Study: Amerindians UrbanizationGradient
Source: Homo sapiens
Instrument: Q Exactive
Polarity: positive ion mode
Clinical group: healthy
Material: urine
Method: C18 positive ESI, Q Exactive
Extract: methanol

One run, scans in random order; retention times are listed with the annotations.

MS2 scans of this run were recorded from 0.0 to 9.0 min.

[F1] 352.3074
57.0704 (44)(C4H9+) 71.0860 (58)(C5H11+) 83.0859 (10)(C6H11+) 85.1014 (61)(C6H13+) 89.0599 (100) 99.1169 (5)(C7H15+)
107.0704 (7)(C4H11O3+) 133.0861 (50) 151.0969 (8)(C6H15O4+) 177.1124 (16) 184.0733 (7) 195.1230 (64)(C8H19O5+)
335.2789 (53)(C18H39O5+)
Likely formula C18H38O5 ([M+NH4]+, ion C18H42NO5+). Likely class: Organooxygen compounds. (p = 0.98). Eluted at 5.1 min.
Chance of each structure for C18H38O5 [M+NH4]+: 2-[2-[2-(2-decoxyethoxy)ethoxy]ethoxy]ethanol, CCCCCCCCCCOCCOCCOCCOCCO, p=0.44; 2-[2-[2-[2-(8-methylnonoxy)ethoxy]ethoxy]ethoxy]ethanol, CC(C)CCCCCCCOCCOCCOCCOCCO, p=0.04; other, p=0.52

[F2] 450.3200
76.0396 (32)(C2H6NO2+) 81.0702 (9)(C6H9+) 109.1014 (21)(C8H13+) 121.1010 (11)(C9H13+) 140.0687 (10) 159.1173 (11)(C12H15+)
173.1322 (9)(C13H17+) 175.1481 (9)(C13H19+) 215.1797 (12)(C16H23+) 229.1596 (9)(C16H21O+) 321.2581 (12)(C24H33+) 339.2687 (33)(C24H35O+)
414.3016 (100)(C26H40NO3+) 415.3021 (13)
Level 3: C26H43NO5 | [M+H]+ | Glycoursodeoxycholic acid or isomer | CC(CCC(=O)NCC(=O)O)C1CCC2C3C(O)CC4CC(O)CCC4(C)C3CCC12C Ambiguous: glycodeoxycholic acid (CC(CCC(=O)NCC(=O)O)C1CCC2C3CCC4CC(O)CCC4(C)C3CC(O)C12C) fits too. Eluted at 4.5 min.

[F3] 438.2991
57.0703 (3) 84.0810 (4)(C5H10N+) 109.1011 (3) 117.0698 (3) 155.0106 (13)(C3H8O5P+) 266.2844 (100)(C18H36N+)
267.2870 (6) 284.2945 (57)(C18H38NO+) 420.2853 (24) 434.8214 (4) 438.2968 (28)(precursor)
[M+H]+ of LPE O-16:1, C21H44NO6P; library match, given at the level the spectrum supports. Eluted at 5.2 min.

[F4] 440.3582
57.0704 (33)(C4H9+) 59.0496 (25)(C3H7O+) 71.0859 (38)(C5H11+) 83.0857 (10)(C6H11+) 85.1014 (48)(C6H13+) 87.0442 (64)(C4H7O2+)
89.0599 (100)(C4H9O2+) 117.0911 (5)(C6H13O2+) 133.0861 (62)(C6H13O3+) 177.1128 (21)(C8H17O4+) 229.2167 (5)(C14H29O2+) 273.2412 (5)
283.1746 (21)(C12H27O7+) 423.3314 (31)(C22H47O7+)
Likely formula C22H46O7 ([M+NH4]+, ion C22H50NO7+). (p = 0.99). Eluted at 5.1 min.
Chance of each structure for C22H46O7 [M+NH4]+: CCCCCCCCCCOCCOCCOCCOCCOCCOCCO, p=0.44; CC(C)CCCCCCCOCCOCCOCCOCCOCCOCCO, p=0.07; other, p=0.49

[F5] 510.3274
57.0704 (19)(C4H9+) 69.0702 (30)(C5H9+) 71.0860 (23)(C5H11+) 81.0701 (39)(C6H9+) 83.0858 (36)(C6H11+) 95.0854 (27)(C7H11+)
97.1013 (38)(C7H13+) 111.1168 (27)(C8H15+) 141.0187 (24)(C6H5O4+) 141.1273 (20)(C9H17O+) 245.2264 (38)(C18H29+) 263.2369 (52)(C18H31O+)
281.2476 (58)(C18H33O2+) 299.2579 (100)(C18H35O3+)
Likely formula C24H44O10 ([M+NH4]+, ion C24H48NO10+). (p = 0.93). Eluted at 4.4 min.

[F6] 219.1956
55.0548 (34)(C4H7+) 57.0705 (59)(C4H9+) 83.0858 (15)(C6H11+) 84.0447 (9) 89.0599 (100) 90.0550 (4)
91.0543 (40) 101.0963 (32)(C6H13O+) 107.0704 (17)(C4H11O3+) 136.0757 (10) 141.0706 (5) 145.1226 (8)(C8H17O2+)
172.9536 (13) 204.0939 (7)
Likely formula C12H26O3 ([M+H]+, ion C12H27O3+). Likely class: Organooxygen compounds. (p = 1.00). Eluted at 5.0 min.
Chance of each structure for C12H26O3 [M+H]+: 1-[2-(2-butoxyethoxy)ethoxy]butane, CCCCOCCOCCOCCCC, p=0.38; other, p=0.62

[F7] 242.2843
57.0704 (39)(C4H9+) 71.0859 (31)(C5H11+) 85.1014 (19)(C6H13+) 242.2844 (100)(precursor)
The ion is C16H36N+. Likely class: Organonitrogen compounds. (p = 1.00). Eluted at 4.9 min.

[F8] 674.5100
57.0341 (6)(C3H5O+) 59.0497 (100)(C3H7O+) 117.0911 (37)(C6H13O2+) 175.1333 (13)(C9H19O3+) 233.1750 (6)(C12H25O4+)
Best structure, with high confidence: PPG (11), CC(O)COC(C)COC(C)COC(C)COC(C)COC(C)COC(C)COC(C)COC(C)COC(C)COC(C)CO (C33H68O12, [M+NH4]+). (p = 0.94). Eluted at 4.7 min.
Chance of each structure for C33H68O12 [M+NH4]+: PPG (11), CC(O)COC(C)COC(C)COC(C)COC(C)COC(C)COC(C)COC(C)COC(C)COC(C)COC(C)CO, p=0.94; other, p=0.06

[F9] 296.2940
57.0704 (26)(C4H9+) 60.0450 (22)(C2H6NO+) 69.0703 (40)(C5H9+) 71.0859 (21)(C5H11+) 81.0703 (14)(C6H9+) 83.0857 (36)(C6H11+)
85.1012 (15)(C6H13+) 97.1013 (27)(C7H13+) 105.0336 (21) 111.1171 (25)(C8H15+) 209.0965 (36) 254.2841 (33)(C17H36N+)
255.1020 (16) 296.2943 (100)(precursor)
The ion is C19H38NO+. (p = 0.98). Eluted at 5.1 min.

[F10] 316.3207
57.0704 (7)(C4H9+) 70.0655 (5) 71.0858 (5)(C5H11+) 81.0701 (2)(C6H9+) 85.1013 (3)(C6H13+) 88.0759 (11)
95.0856 (1)(C7H11+) 105.0337 (1) 106.0865 (26) 109.1010 (1)(C8H13+) 208.0059 (1) 209.9849 (1)
231.0216 (2) 316.3211 (100)(precursor)
The ion is C19H42NO2+. Likely class: Fatty Acyls. (p = 1.00). Eluted at 5.0 min.

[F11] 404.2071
69.0340 (11)(C4H5O+) 83.0494 (3) 93.0700 (7)(C7H9+) 105.0701 (100)(C8H9+) 111.0442 (3) 119.0493 (3)
121.0649 (43)(C8H9O+) 125.0596 (4) 129.0547 (6)(C6H9O3+) 147.0652 (7)(C6H11O4+)
Likely formula C22H26O6 ([M+NH4]+, ion C22H30NO6+). (p = 0.98). Eluted at 4.4 min.
Chance of each structure for C22H26O6 [M+NH4]+: Cc1ccc(C2OC3COC(c4ccc(C)cc4)OC3C(C(O)CO)O2)cc1, p=0.47; Cc1ccc(C2OCC(C(O)C(O)C3COC(c4ccc(C)cc4)O3)O2)cc1, p=0.09; Cc1ccccc1C1OC2COC(c3ccccc3C)OC2C(C(O)CO)O1, p=0.04; Cc1ccc(C2OCC(C3OC(c4ccc(C)cc4)OC3C(O)CO)O2)cc1, p=0.03; other, p=0.37

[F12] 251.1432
57.0704 (9)(C4H9+) 79.0545 (12)(C6H7+) 81.0701 (28)(C6H9+) 91.0543 (24)(C7H7+) 105.0337 (46)(C7H5O+) 107.0492 (9)(C7H7O+)
117.0700 (19)(C9H9+) 129.0700 (100)(C10H9+) 131.0857 (44)(C10H11+) 145.1013 (7)(C11H13+) 195.1018 (13) 205.1017 (8)(C16H13+)
209.1174 (10) 251.1430 (14)(precursor)
The ion is C18H19O+. (p = 0.99). Eluted at 4.9 min.

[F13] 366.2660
60.0812 (13)(C3H10N+) 67.0548 (4) 81.0701 (8)(C6H9+) 85.0286 (100)(C4H5O2+) 95.0856 (11)(C7H11+) 107.0855 (9)(C8H11+)
109.1012 (9)(C8H13+) 121.1014 (9)(C9H13+) 145.1012 (11)(C11H13+) 157.0501 (4) 163.1482 (9)(C12H19+) 187.1476 (9)(C14H19+)
307.1909 (3) 366.2664 (62)(precursor)
CAR 14:3, C21H35NO4, [M+H]+; acylcarnitine by its class-specific fragments. Eluted at 4.4 min.

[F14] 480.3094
57.0704 (3) 62.0606 (16)(C2H8NO+) 67.0546 (4) 69.0704 (11)(C5H9+) 83.0856 (8)(C6H11+) 93.0694 (3)
95.0857 (13)(C7H11+) 97.1013 (8)(C7H13+) 109.1012 (5)(C8H13+) 135.1164 (5)(C10H15+) 308.2928 (4) 339.2901 (100)(C21H39O3+)
340.2945 (5)
lysophosphatidylethanolamine; LPE 18:1; C23H46NO7P; [M+H]+. Eluted at 5.2 min.

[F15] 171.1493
55.0548 (23)(C4H7+) 69.0702 (14)(C5H9+) 72.0448 (51)(C3H6NO+) 83.0858 (28)(C6H11+) 84.0446 (20)(C4H6NO+) 88.9527 (46)
89.0711 (79)(C3H9N2O+) 95.0130 (20) 97.1013 (16)(C7H13+) 105.0336 (47) 130.0500 (19) 148.9776 (14)
150.0076 (23) 171.1494 (100)(precursor)
Likely formula C9H18N2O ([M+H]+, ion C9H19N2O+). (p = 0.90). Eluted at 4.8 min.

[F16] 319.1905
93.0701 (5)(C7H9+) 97.1012 (5)(C7H13+) 125.0962 (7)(C8H13O+) 149.0964 (13)(C10H13O+) 165.0913 (100)(C10H13O2+) 177.0912 (9)(C11H13O2+)
189.0912 (9)(C12H13O2+) 191.1065 (5)(C12H15O2+) 203.1068 (24)(C13H15O2+) 205.1223 (5)(C13H17O2+) 283.1690 (21)(C19H23O2+) 283.2414 (7)
301.1796 (26)(C19H25O3+) 319.1907 (8)(precursor)
The ion is C19H27O4+. (p = 1.00). Eluted at 4.3 min.

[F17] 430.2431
81.0702 (56)(C6H9+) 95.0857 (55)(C7H11+) 107.0855 (18)(C8H11+) 109.1014 (61)(C8H13+) 121.1013 (27)(C9H13+) 123.1169 (12)(C9H15+)
135.1169 (34)(C10H15+) 137.0961 (15)(C9H13O+) 137.1327 (44)(C10H17+) 155.1068 (13)(C9H15O2+) 177.1638 (11)(C13H21+) 191.1797 (100)(C14H23+)
201.1636 (18)(C15H21+) 219.1747 (39)(C15H23O+)
Likely formula C21H32O8 ([M+NH4]+, ion C21H36NO8+). (p = 0.96). Eluted at 4.7 min.

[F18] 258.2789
55.0547 (6)(C4H7+) 57.0704 (9)(C4H9+) 69.0703 (8)(C5H9+) 71.0858 (6)(C5H11+) 74.0968 (6) 81.0702 (6)(C6H9+)
83.0857 (10)(C6H11+) 85.1016 (3)(C6H13+) 93.0699 (7) 95.0857 (7)(C7H11+) 97.1012 (7)(C7H13+) 107.0856 (5)
240.2691 (20)(C16H34N+) 258.2791 (100)(precursor)
The ion is C16H36NO+. (p = 0.95). Eluted at 5.0 min.

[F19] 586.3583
81.0701 (5)(C6H9+) 85.0286 (6)(C4H5O2+) 135.1170 (10)(C10H15+) 141.0183 (77)(C6H5O4+) 147.1168 (5)(C11H15+) 149.1325 (6)(C11H17+)
159.0291 (17)(C6H7O5+) 161.1326 (11)(C12H17+) 175.1481 (6)(C13H19+) 215.1792 (5)(C16H23+) 339.2692 (15) 357.2792 (100)(C24H37O2+)
358.2835 (8) 375.2916 (5)(C24H39O3+)
Likely formula C30H48O10 ([M+NH4]+, ion C30H52NO10+). Likely class: Steroids and steroid derivatives. (p = 0.99). Eluted at 4.3 min.
Chance of each structure for C30H48O10 [M+NH4]+: hyodeoxycholate 6-O-(beta-glucuronate), CC(CCC(=O)O)C1CCC2C3CC(OC4OC(C(=O)O)C(O)C(O)C4O)C4CC(O)CCC4(C)C3CCC12C, p=0.10; CC(CCC(=O)O)C1CCC2C3C(O)CC4CC(OC5OC(C(=O)O)C(O)C(O)C5O)CCC4(C)C3CCC12C, p=0.10; chenodeoxycholoyl-24-O-(beta-glucuronate), CC(CCC(=O)OC1OC(C(=O)O)C(O)C(O)C1O)C1CCC2C3C(O)CC4CC(O)CCC4(C)C3CCC12C, p=0.05; deoxycholic acid 3-glucuronide, CC(CCC(=O)O)C1CCC2C3CCC4CC(OC5OC(C(=O)O)C(O)C(O)C5O)CCC4(C)C3CC(O)C12C, p=0.04; other, p=0.71

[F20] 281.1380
57.0340 (11)(C3H5O+) 61.0289 (8)(C2H5O2+) 69.0339 (39)(C4H5O+) 81.0338 (5)(C5H5O+) 83.0494 (12)(C5H7O+) 85.0286 (12)(C4H5O2+)
91.0391 (7)(C3H7O3+) 107.0857 (50)(C8H11+) 111.0442 (10)(C6H7O2+) 119.0856 (8)(C9H11+) 129.0548 (9)(C6H9O3+) 135.0806 (100)(C9H11O+)
136.0840 (4) 147.0653 (7)(C6H11O4+)
The ion is C15H21O5+. (p = 1.00). Eluted at 4.8 min.
Chance of each structure for C15H22O6 [M+H-H2O]+: Cc1ccc(C2OC(CO)C(O)C(C(O)CO)O2)cc1C, p=0.27; Cc1ccc(C2OCC(O)C(C(O)C(O)CO)O2)cc1C, p=0.09; Cc1ccc(C2OCC(O)C(C(O)C(O)CO)O2)c(C)c1, p=0.07; other, p=0.57

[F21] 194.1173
58.0657 (16)(C3H8N+) 76.0397 (6)(C2H6NO2+) 89.0600 (9) 91.0543 (12)(C7H7+) 95.0492 (18)(C6H7O+) 105.0336 (28)(C7H5O+)
111.9686 (6) 119.0495 (8)(C8H7O+) 135.0442 (59)(C8H7O2+) 138.0663 (14) 149.0599 (10)(C9H9O2+) 167.0706 (29)
177.0549 (10) 194.1177 (100)(precursor)
The ion is C11H16NO2+. (p = 0.97). Eluted at 4.9 min.

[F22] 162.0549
84.9599 (5) 105.0336 (100)(C7H5O+) 106.0371 (4) 118.0652 (13)(C8H8N+) 122.0601 (5) 134.0602 (8)(C8H8NO+)
139.9823 (6) 140.0297 (3) 162.0551 (27)(precursor)
The ion is C9H8NO2+. (p = 0.99). Eluted at 4.6 min.

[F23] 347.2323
123.0554 (100)(C6H7N2O+) 146.0602 (6)(C9H8NO+) 192.0481 (6) 286.2164 (12)(C19H28NO+) 302.2121 (5)(C19H28NO2+) 330.2083 (9)(C20H28NO3+)
Level 4: C20H30N2O3 | [M+H]+. Eluted at 4.8 min.

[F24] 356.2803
60.0813 (13)(C3H10N+) 83.0856 (5)(C6H11+) 85.0286 (100)(C4H5O2+) 97.1013 (10)(C7H13+) 121.1012 (5)(C9H13+) 297.2064 (10)(C17H29O4+)
356.2804 (53)(precursor)
[M+H]+ of CAR 13:1, C20H37NO4 (rule-based lipid annotation). The chain is known only by its carbons and double bonds. Eluted at 4.7 min.

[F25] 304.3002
57.0704 (9)(C4H9+) 58.0657 (17)(C3H8N+) 71.0859 (3)(C5H11+) 85.1013 (2)(C6H13+) 89.0598 (3) 90.9770 (6)
91.0543 (47)(C7H7+) 95.0856 (2)(C7H11+) 107.0859 (2)(C8H11+) 113.0599 (37) 129.0698 (2) 180.1025 (2)
212.2376 (27)(C14H30N+) 304.2998 (100)(precursor)
[M]+ of C21H38N: Benzododecinium, CCCCCCCCCCCC[N+](C)(C)Cc1ccccc1, or an isomer much like it. Likely class: Benzene and substituted derivatives. (p = 0.96). Eluted at 5.2 min.
Chance of each structure for C21H38N [M]+: Benzododecinium, CCCCCCCCCCCC[N+](C)(C)Cc1ccccc1, p=0.96; other, p=0.04

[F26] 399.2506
55.0548 (26)(C4H7+) 57.0705 (71)(C4H9+) 59.0497 (6)(C3H7O+) 83.0858 (31)(C6H11+) 98.9843 (13)(H4O4P+) 101.0962 (48)(C6H13O+)
119.0856 (3) 124.9999 (6)(C2H6O4P+) 143.0107 (15)(C2H8O5P+) 199.0732 (100)(C6H16O5P+) 299.1614 (38)(C12H28O6P+) 399.2491 (6)(precursor)
Best structure, with high confidence: Tri(butoxyethyl)phosphate, CCCCOCCOP(=O)(OCCOCCCC)OCCOCCCC (C18H39O7P, [M+H]+). Likely class: Organic phosphoric acids and derivatives. (p = 0.97). Eluted at 5.3 min.
Chance of each structure for C18H39O7P [M+H]+: Tri(butoxyethyl)phosphate, CCCCOCCOP(=O)(OCCOCCCC)OCCOCCCC, p=0.97; other, p=0.03

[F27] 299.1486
57.0340 (6)(C3H5O+) 69.0339 (85)(C4H5O+) 83.0494 (30)(C5H7O+) 85.0286 (24)(C4H5O2+) 87.0442 (10)(C4H7O2+) 99.0442 (7)(C5H7O2+)
103.0391 (9)(C4H7O3+) 107.0857 (52)(C8H11+) 111.0442 (23)(C6H7O2+) 119.0857 (7)(C9H11+) 129.0547 (40)(C6H9O3+) 135.0806 (100)(C9H11O+)
147.0653 (22)(C6H11O4+) 165.0762 (11)(C6H13O5+)
Likely formula C15H22O6 ([M+H]+, ion C15H23O6+). (p = 0.98). Eluted at 4.9 min.
Chance of each structure for C15H22O6 [M+H]+: Cc1ccc(C2OCC(O)C(C(O)C(O)CO)O2)cc1C, p=0.14; Cc1ccc(C2OC(CO)C(O)C(C(O)CO)O2)cc1C, p=0.11; Cc1ccc(C2OCC(O)C(C(O)C(O)CO)O2)c(C)c1, p=0.05; other, p=0.70

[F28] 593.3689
69.0704 (10)(C5H9+) 81.0703 (8)(C6H9+) 85.0285 (7)(C4H5O2+) 95.0856 (9)(C7H11+) 97.0649 (30)(C6H9O+) 109.0653 (6)(C7H9O+)
109.1013 (8)(C8H13+) 141.0185 (37)(C6H5O4+) 149.0963 (7)(C10H13O+) 177.1276 (24)(C12H17O+) 381.3165 (34)(C27H41O+) 399.3263 (62)(C27H43O2+)
417.3365 (100)(C27H45O3+) 418.3396 (7)
Likely formula C33H52O9 ([M+H]+, ion C33H53O9+). (p = 0.97). Eluted at 4.7 min.

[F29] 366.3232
57.0704 (39)(C4H9+) 59.0495 (6)(C3H7O+) 71.0858 (30)(C5H11+) 85.1014 (39)(C6H13+) 89.0599 (100) 97.1016 (6)(C7H13+)
103.0391 (5)(C4H7O3+) 109.1002 (5) 133.0862 (44) 151.0965 (6)(C6H15O4+) 166.7968 (4) 177.1119 (6)
195.1230 (60)(C8H19O5+) 349.2945 (35)(C19H41O5+)
Likely formula C19H40O5 ([M+NH4]+, ion C19H44NO5+). Likely class: Organooxygen compounds. (p = 0.98). Eluted at 5.3 min.
Chance of each structure for C19H40O5 [M+NH4]+: 2-[2-[2-(2-undecoxyethoxy)ethoxy]ethoxy]ethanol, CCCCCCCCCCCOCCOCCOCCOCCO, p=0.50; 2-[2-[2-[2-(9-methyldecoxy)ethoxy]ethoxy]ethoxy]ethanol, CC(C)CCCCCCCCOCCOCCOCCOCCO, p=0.04; other, p=0.46

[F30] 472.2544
57.0704 (9)(C4H9+) 85.0287 (6)(C4H5O2+) 107.0492 (78)(C7H7O+) 113.0235 (3) 141.0182 (5)(C6H5O4+) 149.0600 (92)(C9H9O2+)
150.0630 (3) 159.0289 (4) 167.0705 (100)(C9H11O3+) 194.0666 (3) 219.1747 (5)(C15H23O+) 223.1334 (8)(C13H19O3+)
296.2218 (15)(C17H30NO3+) 447.3459 (4)
Likely formula C23H34O9 ([M+NH4]+, ion C23H38NO9+). (p = 0.91). Eluted at 4.3 min.
Chance of each structure for C23H34O9 [M+NH4]+: CC(C)(C)c1cc(CCC(=O)OC2OC(C(=O)O)C(O)C(O)C2O)cc(C(C)(C)C)c1O (in silico), p=0.19; other, p=0.81

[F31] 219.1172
81.0702 (6)(C6H9+) 84.0445 (19) 91.0544 (92)(C7H7+) 102.0551 (16) 136.0762 (17) 141.0701 (17)(C11H9+)
154.9418 (16) 159.1172 (11) 172.9535 (43) 173.1324 (6) 190.9640 (13) 191.0851 (25)(C15H11+)
204.0929 (19)(C16H12+•) 219.1183 (100)(precursor)
The ion is C17H15+. Another ion of the same compound would help confirm this. (p = 0.98). Eluted at 4.5 min.
